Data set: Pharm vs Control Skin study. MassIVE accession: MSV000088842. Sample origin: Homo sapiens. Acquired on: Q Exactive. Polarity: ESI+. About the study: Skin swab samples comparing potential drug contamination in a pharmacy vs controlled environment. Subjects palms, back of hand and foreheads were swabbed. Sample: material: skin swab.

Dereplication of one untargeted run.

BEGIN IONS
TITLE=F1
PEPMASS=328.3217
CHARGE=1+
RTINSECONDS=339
58.0658 12 C3H8N+
60.0329 5
104.0708 22 C4H10NO2+
313.7826 18
328.3215 100 C20H42NO2+ (precursor)
END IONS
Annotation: Ion formula C20H42NO2+; adduct and structure open. (p = 0.99).
Possible structures (probability): N,N-Dimethylsphingosine, CCCCCCCCCCCCCC=CC(O)C(CO)N(C)C as [M+H]+ 8% | 2-[[(2R)-hexadecan-2-yl]amino]butanoic acid, CCCCCCCCCCCCCCC(C)NC(CC)C(=O)O as [M+H]+ 5% | butyl-(2-dodecoxy-2-oxoethyl)-dimethylazanium, CCCCCCCCCCCCOC(=O)C[N+](C)(C)CCCC as [M]+ 4% | not listed 83%

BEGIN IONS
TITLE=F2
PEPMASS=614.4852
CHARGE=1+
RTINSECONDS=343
57.0704 14 C4H9+
59.0497 100 C3H7O+
71.0859 6 C5H11+
85.1015 3
89.0597 10 C4H9O2+
115.1119 15 C7H15O+
117.0912 8 C6H13O2+
133.0859 5 C6H13O3+
173.1538 25 C10H21O2+
END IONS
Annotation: Likely formula C31H64O10 ([M+NH4]+, ion C31H68NO10+). Class: Organooxygen compounds. (p = 0.93).
Possible structures for C31H64O10 [M+NH4]+ (probability): CCCCOCC(C)OCC(C)OCC(C)OCC(C)OCC(C)OCC(C)OCC(C)OCC(C)OCC(C)O 46% | CCCCOC(C)COC(C)COC(C)COC(C)COC(C)COC(C)COC(C)COC(C)COC(C)CO 9% | not listed 45%

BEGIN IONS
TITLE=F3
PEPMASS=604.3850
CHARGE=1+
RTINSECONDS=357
87.0442 41 C4H7O2+
121.0649 17 C8H9O+
163.0757 12 C10H11O2+
177.1277 100 C12H17O+
207.1019 51 C12H15O3+
219.1381 6 C14H19O2+
263.1646 58 C16H23O3+
END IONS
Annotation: Ion formula C34H54NO8+; adduct and structure open. Class: Benzene and substituted derivatives. (p = 0.98)

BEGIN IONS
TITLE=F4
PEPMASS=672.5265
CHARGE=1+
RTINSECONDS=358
57.0704 9 C4H9+
59.0497 100 C3H7O+
115.1118 14 C7H15O+
117.0913 8 C6H13O2+
173.1539 23 C10H21O2+
END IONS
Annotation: Likely formula C34H70O11 ([M+NH4]+, ion C34H74NO11+). Class: Organooxygen compounds. (p = 0.99).
Possible structures for C34H70O11 [M+NH4]+ (probability): CCCCOC(C)COC(C)COC(C)COC(C)COC(C)COC(C)COC(C)COC(C)COC(C)COC(C)CO 20% | CCCCOCC(C)OCC(C)OCC(C)OCC(C)OCC(C)OCC(C)OCC(C)OCC(C)OCC(C)OCC(C)O (in silico) 18% | not listed 62%

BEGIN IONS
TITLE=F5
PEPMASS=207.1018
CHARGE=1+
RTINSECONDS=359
66.0086 6
87.0442 36 C4H7O2+
91.8888 6
91.8939 10
121.0648 100 C8H9O+ loss of C4H6O2
121.1013 7 C9H13+ loss of C3H2O3
127.8737 6
149.0976 6
165.1144 9
END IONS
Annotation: Ion formula C12H15O3+; adduct and structure open. (p = 1.00)

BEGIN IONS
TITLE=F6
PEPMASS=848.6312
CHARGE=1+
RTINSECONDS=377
57.0704 21 C4H9+
71.0859 18 C5H11+
73.0651 10 C4H9O+
85.1014 13 C6H13+
87.0443 12 C4H7O2+
89.0599 100 C4H9O2+
91.8923 8
117.0912 9 C6H13O2+
133.0863 38 C6H13O3+
177.1127 8 C8H17O4+
387.6974 6
459.0632 6
END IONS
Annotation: Likely formula C42H86O15 ([M+NH4]+, ion C42H90NO15+). Class: Organooxygen compounds. (p = 0.94).
Possible structures for C42H86O15 [M+NH4]+ (probability): CCCCCCCCCCCCCCOCCOCCOCCOCCOCCOCCOCCOCCOCCOCCOCCOCCOCCOCCO 30% | not listed 70%

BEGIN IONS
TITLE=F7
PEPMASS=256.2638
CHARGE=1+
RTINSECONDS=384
57.0704 3 C4H9+
71.0861 3 C5H11+
74.0603 3 C3H8NO+
83.0853 3 C6H11+
88.0758 13 C4H10NO+
91.8882 3
91.8934 6
102.0912 6 C5H12NO+
109.1010 4 C8H13+
137.0964 11
139.0748 3
179.1069 4
213.9526 3
214.9332 3
256.2639 100 C16H34NO+ (precursor)
END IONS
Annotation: Likely formula C16H33NO ([M+H]+, ion C16H34NO+). (p = 0.93).
Possible structures for C16H33NO [M+H]+ (probability): Palmitamide, CCCCCCCCCCCCCCCC(N)=O 39% | not listed 61%

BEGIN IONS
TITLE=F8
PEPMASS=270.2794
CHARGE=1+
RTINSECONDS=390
57.0707 18 C4H9+
68.0977 5
71.0862 15 C5H11+
77.9301 6
97.0649 7 C6H9O+
113.8772 6
158.1539 32 C9H20NO+
173.1087 7
270.2797 100 C17H36NO+ (precursor)
END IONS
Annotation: Likely formula C17H35NO ([M+H]+, ion C17H36NO+). (p = 0.93).
Possible structures for C17H35NO [M+H]+ (probability): N,N-bis(2-ethylhexyl)formamide, CCCCC(CC)CN(C=O)CC(CC)CCCC 28% | N,N-dioctylformamide, CCCCCCCCN(C=O)CCCCCCCC 6% | N-octylnonanamide, CCCCCCCCNC(=O)CCCCCCCC 4% | not listed 62%

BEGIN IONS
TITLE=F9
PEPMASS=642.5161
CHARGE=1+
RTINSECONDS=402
57.0704 20 C4H9+
69.0704 6 C5H9+
71.0861 21 C5H11+
73.0651 9 C4H9O+
85.1014 15 C6H13+
87.0441 8 C4H7O2+
89.0599 100 C4H9O2+
91.8923 6
94.9752 6
133.0861 43 C6H13O3+
177.1122 11 C8H17O4+
206.8937 5
256.1137 6
END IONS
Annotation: Likely formula C33H68O10 ([M+NH4]+, ion C33H72NO10+). Class: Organooxygen compounds. (p = 0.95).
Possible structures for C33H68O10 [M+NH4]+ (probability): CCCCCCCCCCCCCCCOCCOCCOCCOCCOCCOCCOCCOCCOCCO 30% | not listed 70%
